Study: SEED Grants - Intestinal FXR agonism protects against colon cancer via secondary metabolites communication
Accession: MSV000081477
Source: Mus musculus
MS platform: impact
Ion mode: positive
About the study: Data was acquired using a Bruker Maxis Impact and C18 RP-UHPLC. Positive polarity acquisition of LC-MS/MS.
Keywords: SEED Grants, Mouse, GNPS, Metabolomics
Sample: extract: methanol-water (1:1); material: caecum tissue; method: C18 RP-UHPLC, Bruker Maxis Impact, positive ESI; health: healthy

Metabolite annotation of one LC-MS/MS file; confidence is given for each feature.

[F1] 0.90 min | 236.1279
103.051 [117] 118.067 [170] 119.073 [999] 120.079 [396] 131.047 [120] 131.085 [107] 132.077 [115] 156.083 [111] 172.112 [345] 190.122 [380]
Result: Ion formula C13H18NO3+; adduct and structure open. Estimated probability 1.00.
Peaks: 119.073: C8H9N+•; 131.085: C10H11+; 172.112: C12H14N+ (loss of CH2O2 + H2O); 190.122: C12H16NO+ (loss of CH2O2)

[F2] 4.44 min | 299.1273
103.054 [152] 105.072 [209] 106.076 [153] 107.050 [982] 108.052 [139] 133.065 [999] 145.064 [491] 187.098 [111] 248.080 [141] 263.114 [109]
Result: Ion formula C18H19O4+; adduct and structure open. Estimated probability 1.00.
Peaks: 103.054: C8H7+; 107.050: C7H7O+; 133.065: C9H9O+; 145.064: C10H9O+
Ranked candidates for C18H18O4 [M+H]+: Enterolactone, O=C1OCC(Cc2cccc(O)c2)C1Cc1cccc(O)c1, p=0.28; 3,4-bis[(4-hydroxyphenyl)methyl]oxolan-2-one, O=C1OCC(Cc2ccc(O)cc2)C1Cc1ccc(O)cc1, p=0.06; other, p=0.66

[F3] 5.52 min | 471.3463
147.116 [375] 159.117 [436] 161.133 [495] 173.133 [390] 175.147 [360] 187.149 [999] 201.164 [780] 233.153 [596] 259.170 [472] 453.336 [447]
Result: Ion C30H47O4+, likely [M+H]+ of C30H46O4; structure open. Estimated probability 0.92.
Peaks: 159.117: C12H15+; 161.133: C12H17+; 173.133: C13H17+; 187.149: C14H19+; 201.164: C15H21+; 233.153: C15H21O2+; 259.170: C17H23O2+; 453.336: C30H45O3+ (loss of H2O)

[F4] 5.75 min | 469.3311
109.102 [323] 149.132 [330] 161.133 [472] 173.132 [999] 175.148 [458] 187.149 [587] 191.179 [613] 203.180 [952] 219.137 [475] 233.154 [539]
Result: Level 3: related to the [M+H-H2O]+ ion of 3-O-acetyl-11-hydroxy-beta-boswellic acid, CC(=O)OC1CCC2(C)C(CCC3(C)C2C(O)C=C2C4C(C)C(C)CCC4(C)CCC23C)C1(C)C(=O)O, with -C2H4 (-28.0313 Da). Ion formula C30H45O4+. The link is tentative.
Peaks: 109.102: C8H13+; 149.132: C11H17+; 161.133: C12H17+; 173.132: C13H17+; 175.148: C13H19+; 187.149: C14H19+; 191.179: C14H23+; 203.180: C15H23+; 219.137: C14H19O2+; 233.154: C15H21O2+

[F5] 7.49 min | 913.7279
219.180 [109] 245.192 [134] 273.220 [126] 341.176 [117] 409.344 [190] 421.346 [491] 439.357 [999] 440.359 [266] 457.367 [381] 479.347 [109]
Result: Ion formula C60H97O6+; adduct and structure open. Estimated probability 0.91.
Peaks: 273.220: C19H29O+; 341.176: C21H25O4+; 421.346: C30H45O+; 439.357: C30H47O2+; 457.367: C30H49O3+

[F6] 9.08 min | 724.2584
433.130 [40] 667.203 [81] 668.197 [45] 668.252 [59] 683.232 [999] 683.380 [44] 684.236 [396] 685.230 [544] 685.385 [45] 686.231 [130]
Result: Precursor ion composition C33H37F2N9O6P+; no structure assigned.
Peaks: 668.252: C30H36FN9O6P+ (loss of C3HF); 683.232: C31H34F2N8O6P+ (loss of C2H3N)
